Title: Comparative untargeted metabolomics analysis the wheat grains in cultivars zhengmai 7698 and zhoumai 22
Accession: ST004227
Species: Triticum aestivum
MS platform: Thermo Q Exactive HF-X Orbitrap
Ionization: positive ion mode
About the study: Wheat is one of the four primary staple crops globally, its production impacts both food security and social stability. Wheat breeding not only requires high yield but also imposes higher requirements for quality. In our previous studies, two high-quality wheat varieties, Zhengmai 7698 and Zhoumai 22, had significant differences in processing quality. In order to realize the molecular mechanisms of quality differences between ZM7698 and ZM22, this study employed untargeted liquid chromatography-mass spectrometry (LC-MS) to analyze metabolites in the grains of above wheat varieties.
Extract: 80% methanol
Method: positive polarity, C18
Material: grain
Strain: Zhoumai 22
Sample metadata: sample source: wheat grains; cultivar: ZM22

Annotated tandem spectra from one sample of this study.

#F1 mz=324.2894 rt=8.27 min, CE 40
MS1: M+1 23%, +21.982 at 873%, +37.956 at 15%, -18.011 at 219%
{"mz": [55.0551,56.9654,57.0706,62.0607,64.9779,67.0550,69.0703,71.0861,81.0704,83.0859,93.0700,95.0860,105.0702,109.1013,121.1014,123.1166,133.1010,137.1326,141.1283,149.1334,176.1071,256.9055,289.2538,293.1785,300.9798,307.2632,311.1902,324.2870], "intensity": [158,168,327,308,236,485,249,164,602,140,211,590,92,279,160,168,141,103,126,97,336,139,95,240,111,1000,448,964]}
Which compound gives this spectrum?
No annotation.

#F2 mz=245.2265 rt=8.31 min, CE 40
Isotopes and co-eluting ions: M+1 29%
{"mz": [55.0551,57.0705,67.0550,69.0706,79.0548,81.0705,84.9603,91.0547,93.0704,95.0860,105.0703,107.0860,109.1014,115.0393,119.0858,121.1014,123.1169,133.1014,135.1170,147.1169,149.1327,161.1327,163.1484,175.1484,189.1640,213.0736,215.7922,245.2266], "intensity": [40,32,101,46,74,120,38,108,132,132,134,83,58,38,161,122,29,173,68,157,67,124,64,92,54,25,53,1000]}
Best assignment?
Composition C18H29+; not identified further. Estimated probability 1.00.
Fragment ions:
  55.0551: C4H7+
  57.0705: C4H9+
  67.0550: C5H7+
  69.0706: C5H9+
  79.0548: C6H7+
  81.0705: C6H9+
  91.0547: C7H7+
  93.0704: C7H9+
  95.0860: C7H11+
  105.0703: C8H9+
  107.0860: C8H11+
  109.1014: C8H13+
  119.0858: C9H11+
  121.1014: C9H13+
  123.1169: C9H15+
  133.1014: C10H13+
  135.1170: C10H15+
  147.1169: C11H15+
  149.1327: C11H17+
  161.1327: C12H17+
  163.1484: C12H19+
  175.1484: C13H19+
  189.1640: C14H21+
  245.2266: C18H29+ (precursor)

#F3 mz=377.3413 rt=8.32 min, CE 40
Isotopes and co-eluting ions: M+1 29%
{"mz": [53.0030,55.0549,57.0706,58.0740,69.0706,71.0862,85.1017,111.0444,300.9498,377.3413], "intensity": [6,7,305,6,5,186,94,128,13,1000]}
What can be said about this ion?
Composition C25H45O2+; not identified further. Class: Phenols. Estimated probability 1.00.
Fragment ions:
  57.0706: C4H9+
  71.0862: C5H11+
  85.1017: C6H13+
  111.0444: C6H7O2+
  377.3413: C25H45O2+ (precursor)

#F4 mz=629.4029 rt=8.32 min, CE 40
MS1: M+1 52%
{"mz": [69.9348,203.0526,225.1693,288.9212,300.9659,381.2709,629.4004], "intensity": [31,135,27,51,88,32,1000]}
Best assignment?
No confident match or formula.

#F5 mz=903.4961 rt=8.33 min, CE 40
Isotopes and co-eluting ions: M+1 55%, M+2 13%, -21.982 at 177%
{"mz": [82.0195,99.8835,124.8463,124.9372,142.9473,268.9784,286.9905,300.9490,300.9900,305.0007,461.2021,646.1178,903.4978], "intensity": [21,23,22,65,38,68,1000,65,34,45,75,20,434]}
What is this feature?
Unassigned.

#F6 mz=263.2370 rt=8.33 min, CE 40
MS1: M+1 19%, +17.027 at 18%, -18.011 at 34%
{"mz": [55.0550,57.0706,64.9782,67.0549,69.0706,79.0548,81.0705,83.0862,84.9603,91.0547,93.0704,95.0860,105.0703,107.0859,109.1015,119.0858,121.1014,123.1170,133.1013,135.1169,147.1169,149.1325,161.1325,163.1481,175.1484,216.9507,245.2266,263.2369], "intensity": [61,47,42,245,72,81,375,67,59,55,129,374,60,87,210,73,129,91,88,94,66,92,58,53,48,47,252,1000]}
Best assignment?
Composition C18H31O+; not identified further. Class: Fatty Acyls. Estimated probability 1.00.
Fragment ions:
  55.0550: C4H7+
  57.0706: C4H9+
  67.0549: C5H7+
  69.0706: C5H9+
  79.0548: C6H7+
  81.0705: C6H9+
  83.0862: C6H11+
  91.0547: C7H7+
  93.0704: C7H9+
  95.0860: C7H11+
  105.0703: C8H9+
  107.0859: C8H11+
  109.1015: C8H13+
  119.0858: C9H11+
  121.1014: C9H13+
  123.1170: C9H15+
  133.1013: C10H13+
  135.1169: C10H15+
  147.1169: C11H15+
  149.1325: C11H17+
  161.1325: C12H17+
  163.1481: C12H19+
  175.1484: C13H19+
  245.2266: C18H29+
  263.2369: C18H31O+ (precursor)

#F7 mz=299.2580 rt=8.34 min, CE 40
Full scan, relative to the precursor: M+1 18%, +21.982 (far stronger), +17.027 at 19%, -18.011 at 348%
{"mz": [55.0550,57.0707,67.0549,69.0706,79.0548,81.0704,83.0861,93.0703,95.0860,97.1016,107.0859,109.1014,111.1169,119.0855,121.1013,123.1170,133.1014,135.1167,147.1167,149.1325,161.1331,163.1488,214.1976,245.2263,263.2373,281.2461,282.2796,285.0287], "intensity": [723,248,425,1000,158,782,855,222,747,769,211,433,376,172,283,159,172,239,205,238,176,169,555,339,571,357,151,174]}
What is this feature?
Composition C18H35O3+; not identified further. Estimated probability 1.00.
Fragment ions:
  55.0550: C4H7+
  57.0707: C4H9+
  67.0549: C5H7+
  69.0706: C5H9+
  79.0548: C6H7+
  81.0704: C6H9+
  83.0861: C6H11+
  93.0703: C7H9+
  95.0860: C7H11+
  97.1016: C7H13+
  107.0859: C8H11+
  109.1014: C8H13+
  111.1169: C8H15+
  119.0855: C9H11+
  121.1013: C9H13+
  123.1170: C9H15+
  133.1014: C10H13+
  135.1167: C10H15+
  147.1167: C11H15+
  149.1325: C11H17+
  161.1331: C12H17+
  163.1488: C12H19+
  245.2263: C18H29+
  263.2373: C18H31O+

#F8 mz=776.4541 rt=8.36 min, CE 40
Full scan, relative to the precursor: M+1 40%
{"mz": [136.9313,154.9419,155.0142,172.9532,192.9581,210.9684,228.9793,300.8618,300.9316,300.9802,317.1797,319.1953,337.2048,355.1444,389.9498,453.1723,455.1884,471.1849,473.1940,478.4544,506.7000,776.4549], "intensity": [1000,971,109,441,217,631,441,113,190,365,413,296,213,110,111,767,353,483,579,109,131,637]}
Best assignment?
No confident match or formula.

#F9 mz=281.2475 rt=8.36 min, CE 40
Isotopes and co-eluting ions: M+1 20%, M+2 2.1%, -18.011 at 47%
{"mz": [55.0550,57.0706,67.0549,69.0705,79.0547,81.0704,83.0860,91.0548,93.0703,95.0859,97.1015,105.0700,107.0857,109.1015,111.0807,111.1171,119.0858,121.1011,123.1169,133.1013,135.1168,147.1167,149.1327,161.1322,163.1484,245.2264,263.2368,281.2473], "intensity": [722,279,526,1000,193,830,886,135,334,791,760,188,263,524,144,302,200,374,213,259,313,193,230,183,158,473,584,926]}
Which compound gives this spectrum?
Composition C18H33O2+; not identified further. Class: Fatty Acyls. Estimated probability 1.00.
Fragment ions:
  55.0550: C4H7+
  57.0706: C4H9+
  67.0549: C5H7+
  69.0705: C5H9+
  79.0547: C6H7+
  81.0704: C6H9+
  83.0860: C6H11+
  91.0548: C7H7+
  93.0703: C7H9+
  95.0859: C7H11+
  97.1015: C7H13+
  105.0700: C8H9+
  107.0857: C8H11+
  109.1015: C8H13+
  111.0807: C7H11O+
  111.1171: C8H15+
  119.0858: C9H11+
  121.1011: C9H13+
  123.1169: C9H15+
  133.1013: C10H13+
  135.1168: C10H15+
  147.1167: C11H15+
  149.1327: C11H17+
  163.1484: C12H19+
  245.2264: C18H29+
  263.2368: C18H31O+
  281.2473: C18H33O2+ (precursor)

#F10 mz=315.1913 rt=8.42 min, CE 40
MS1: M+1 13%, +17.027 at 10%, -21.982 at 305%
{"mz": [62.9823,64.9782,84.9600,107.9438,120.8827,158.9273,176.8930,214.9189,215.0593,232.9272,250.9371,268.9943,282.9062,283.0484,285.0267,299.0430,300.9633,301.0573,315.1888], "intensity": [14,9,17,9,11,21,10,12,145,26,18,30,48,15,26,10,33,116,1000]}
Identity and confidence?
Unassigned.

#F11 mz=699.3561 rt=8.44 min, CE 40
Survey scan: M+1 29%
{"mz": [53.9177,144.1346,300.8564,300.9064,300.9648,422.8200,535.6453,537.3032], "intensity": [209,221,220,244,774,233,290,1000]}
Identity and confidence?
Not annotated.

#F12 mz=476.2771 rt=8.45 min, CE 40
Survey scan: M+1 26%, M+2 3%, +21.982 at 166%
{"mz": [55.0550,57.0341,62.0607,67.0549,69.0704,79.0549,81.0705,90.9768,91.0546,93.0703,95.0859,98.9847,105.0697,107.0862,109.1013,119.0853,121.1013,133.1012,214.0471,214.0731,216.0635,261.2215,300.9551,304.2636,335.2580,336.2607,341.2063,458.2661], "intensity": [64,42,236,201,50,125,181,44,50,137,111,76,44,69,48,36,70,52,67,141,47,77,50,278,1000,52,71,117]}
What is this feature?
LPE 18:3, C23H42NO7P, [M+H]+; lysophosphatidylethanolamine by its class-specific fragments.
Fragment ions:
  55.0550: C4H7+
  57.0341: C3H5O+
  62.0607: C2H8NO+
  67.0549: C5H7+
  69.0704: C5H9+
  79.0549: C6H7+
  81.0705: C6H9+
  91.0546: C7H7+
  93.0703: C7H9+
  95.0859: C7H11+
  98.9847: H4O4P+
  105.0697: C8H9+
  107.0862: C8H11+
  109.1013: C8H13+
  121.1013: C9H13+
  133.1012: C10H13+
  214.0471: C5H13NO6P+
  216.0635: C5H15NO6P+
  261.2215: C18H29O+
  304.2636: C20H34NO+
  335.2580: C21H35O3+
  458.2661: C23H41NO6P+

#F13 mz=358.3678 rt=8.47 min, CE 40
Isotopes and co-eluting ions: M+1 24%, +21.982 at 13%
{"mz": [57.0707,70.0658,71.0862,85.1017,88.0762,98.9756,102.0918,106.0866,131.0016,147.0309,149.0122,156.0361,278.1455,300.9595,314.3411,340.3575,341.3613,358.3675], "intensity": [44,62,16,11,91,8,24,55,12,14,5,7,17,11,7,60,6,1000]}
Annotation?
Composition C22H48NO2+; not identified further. Estimated probability 1.00.
Fragment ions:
  57.0707: C4H9+
  71.0862: C5H11+
  85.1017: C6H13+
  340.3575: C22H46NO+
  358.3675: C22H48NO2+ (precursor)

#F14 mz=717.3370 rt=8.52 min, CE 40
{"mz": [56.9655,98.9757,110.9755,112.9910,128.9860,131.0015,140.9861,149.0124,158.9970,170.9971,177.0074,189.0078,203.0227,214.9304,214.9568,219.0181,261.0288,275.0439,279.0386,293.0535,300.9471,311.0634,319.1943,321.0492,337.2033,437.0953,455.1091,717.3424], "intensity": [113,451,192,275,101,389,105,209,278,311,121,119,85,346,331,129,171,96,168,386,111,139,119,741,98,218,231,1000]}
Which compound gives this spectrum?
No annotation.

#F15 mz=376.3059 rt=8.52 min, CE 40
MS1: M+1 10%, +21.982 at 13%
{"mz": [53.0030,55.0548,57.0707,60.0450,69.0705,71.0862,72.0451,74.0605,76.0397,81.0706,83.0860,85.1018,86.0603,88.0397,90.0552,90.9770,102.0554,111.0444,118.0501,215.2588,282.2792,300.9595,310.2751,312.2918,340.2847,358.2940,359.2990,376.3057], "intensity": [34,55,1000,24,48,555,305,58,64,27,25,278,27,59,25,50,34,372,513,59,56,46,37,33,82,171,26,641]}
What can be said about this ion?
Likely formula C20H41NO5 ([M+H]+, ion C20H42NO5+). Estimated probability 0.94.
Fragment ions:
  55.0548: C4H7+
  57.0707: C4H9+
  69.0705: C5H9+
  71.0862: C5H11+
  72.0451: C3H6NO+
  74.0605: C3H8NO+
  76.0397: C2H6NO2+
  85.1018: C6H13+
  88.0397: C3H6NO2+
  111.0444: C6H7O2+
  118.0501: C4H8NO3+
  282.2792: C18H36NO+
  340.2847: C20H38NO3+
  376.3057: C20H42NO5+ (precursor)
Ranked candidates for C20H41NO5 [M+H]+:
  CCCCCCCCCCCCCCC(O)C(O)C(CO)NCC(=O)O (in silico) (0.12)
  something else (0.88)

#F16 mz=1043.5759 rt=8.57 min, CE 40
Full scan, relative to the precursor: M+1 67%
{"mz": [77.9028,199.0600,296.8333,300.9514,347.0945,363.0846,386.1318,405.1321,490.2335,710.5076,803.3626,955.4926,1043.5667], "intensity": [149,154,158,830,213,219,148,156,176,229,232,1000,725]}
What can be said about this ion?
Unassigned.

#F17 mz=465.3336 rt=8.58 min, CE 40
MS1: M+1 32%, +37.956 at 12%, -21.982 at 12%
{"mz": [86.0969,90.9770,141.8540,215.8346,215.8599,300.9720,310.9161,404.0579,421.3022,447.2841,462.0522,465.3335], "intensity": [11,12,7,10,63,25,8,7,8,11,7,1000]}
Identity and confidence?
Unknown.

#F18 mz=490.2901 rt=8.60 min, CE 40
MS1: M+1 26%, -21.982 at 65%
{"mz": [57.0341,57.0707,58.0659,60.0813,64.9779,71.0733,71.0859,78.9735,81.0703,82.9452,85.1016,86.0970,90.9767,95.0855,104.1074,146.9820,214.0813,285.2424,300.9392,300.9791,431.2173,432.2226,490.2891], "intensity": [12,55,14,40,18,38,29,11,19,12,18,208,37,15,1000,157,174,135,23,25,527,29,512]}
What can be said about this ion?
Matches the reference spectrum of LPC 14:0: C22H46NO7P, ion [M+Na]+. Compound class: lysophosphatidylcholine.
Fragment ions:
  86.0970: C5H12N+
  104.1074: C5H14NO+
  146.9820: C2H5NaO4P+
  285.2424: C17H33O3+
  431.2173: C19H37NaO7P+
  490.2891: C22H46NNaO7P+ (precursor)

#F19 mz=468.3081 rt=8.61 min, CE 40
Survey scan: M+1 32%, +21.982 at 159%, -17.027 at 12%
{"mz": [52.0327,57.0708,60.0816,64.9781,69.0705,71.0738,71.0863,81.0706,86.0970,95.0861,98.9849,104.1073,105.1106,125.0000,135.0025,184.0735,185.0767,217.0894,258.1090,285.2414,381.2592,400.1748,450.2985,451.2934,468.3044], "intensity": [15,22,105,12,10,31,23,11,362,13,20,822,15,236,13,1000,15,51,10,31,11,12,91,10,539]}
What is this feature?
[M+H]+ of LPC 14:0, C22H46NO7P (rule-based lipid annotation).
Fragment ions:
  60.0816: C3H10N+
  86.0970: C5H12N+
  104.1073: C5H14NO+
  125.0000: C2H6O4P+
  184.0735: C5H15NO4P+
  450.2985: C22H45NO6P+
  468.3044: C22H47NO7P+ (precursor)

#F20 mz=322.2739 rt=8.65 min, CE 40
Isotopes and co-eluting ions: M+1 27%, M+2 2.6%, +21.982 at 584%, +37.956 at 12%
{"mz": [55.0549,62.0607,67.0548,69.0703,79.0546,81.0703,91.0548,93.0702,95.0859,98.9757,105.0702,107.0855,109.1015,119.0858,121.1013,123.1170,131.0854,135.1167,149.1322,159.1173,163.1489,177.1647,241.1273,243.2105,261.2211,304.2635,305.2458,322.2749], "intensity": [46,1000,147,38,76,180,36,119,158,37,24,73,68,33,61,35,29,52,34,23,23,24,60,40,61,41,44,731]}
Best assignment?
Composition C20H36NO2+; not identified further. Class: Organonitrogen compounds. Estimated probability 1.00.
Fragment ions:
  55.0549: C4H7+
  62.0607: C2H8NO+
  67.0548: C5H7+
  79.0546: C6H7+
  81.0703: C6H9+
  93.0702: C7H9+
  95.0859: C7H11+
  107.0855: C8H11+
  109.1015: C8H13+
  121.1013: C9H13+
  135.1167: C10H15+
  261.2211: C18H29O+
  304.2635: C20H34NO+
  322.2749: C20H36NO2+ (precursor)

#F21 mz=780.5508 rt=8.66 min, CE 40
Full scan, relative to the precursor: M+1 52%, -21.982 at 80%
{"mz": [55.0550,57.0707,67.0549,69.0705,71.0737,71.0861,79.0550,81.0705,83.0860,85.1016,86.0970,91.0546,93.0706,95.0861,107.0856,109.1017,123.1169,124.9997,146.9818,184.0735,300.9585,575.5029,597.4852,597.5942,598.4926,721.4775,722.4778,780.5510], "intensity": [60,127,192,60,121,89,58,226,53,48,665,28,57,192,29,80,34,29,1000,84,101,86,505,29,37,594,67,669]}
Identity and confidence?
Composition C42H80NNaO8P+; not identified further. Class: Glycerophospholipids. Estimated probability 0.96.
Fragment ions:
  55.0550: C4H7+
  57.0707: C4H9+
  67.0549: C5H7+
  69.0705: C5H9+
  71.0861: C5H11+
  79.0550: C6H7+
  81.0705: C6H9+
  83.0860: C6H11+
  85.1016: C6H13+
  86.0970: C5H12N+
  93.0706: C7H9+
  95.0861: C7H11+
  109.1017: C8H13+
  146.9818: C2H5NaO4P+
  721.4775: C39H71NaO8P+
  722.4778: C38H70NNaO8P+
  780.5510: C42H80NNaO8P+ (precursor)

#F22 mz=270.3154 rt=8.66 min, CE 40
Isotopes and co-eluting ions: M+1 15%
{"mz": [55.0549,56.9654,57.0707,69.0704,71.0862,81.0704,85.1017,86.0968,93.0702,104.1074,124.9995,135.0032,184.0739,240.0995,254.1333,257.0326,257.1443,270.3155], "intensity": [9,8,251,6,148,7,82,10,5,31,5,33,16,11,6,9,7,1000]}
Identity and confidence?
Composition C18H40N+; not identified further. Class: Organonitrogen compounds. Estimated probability 1.00.
Fragment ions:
  57.0707: C4H9+
  71.0862: C5H11+
  85.1017: C6H13+
  86.0968: C5H12N+
  270.3155: C18H40N+ (precursor)
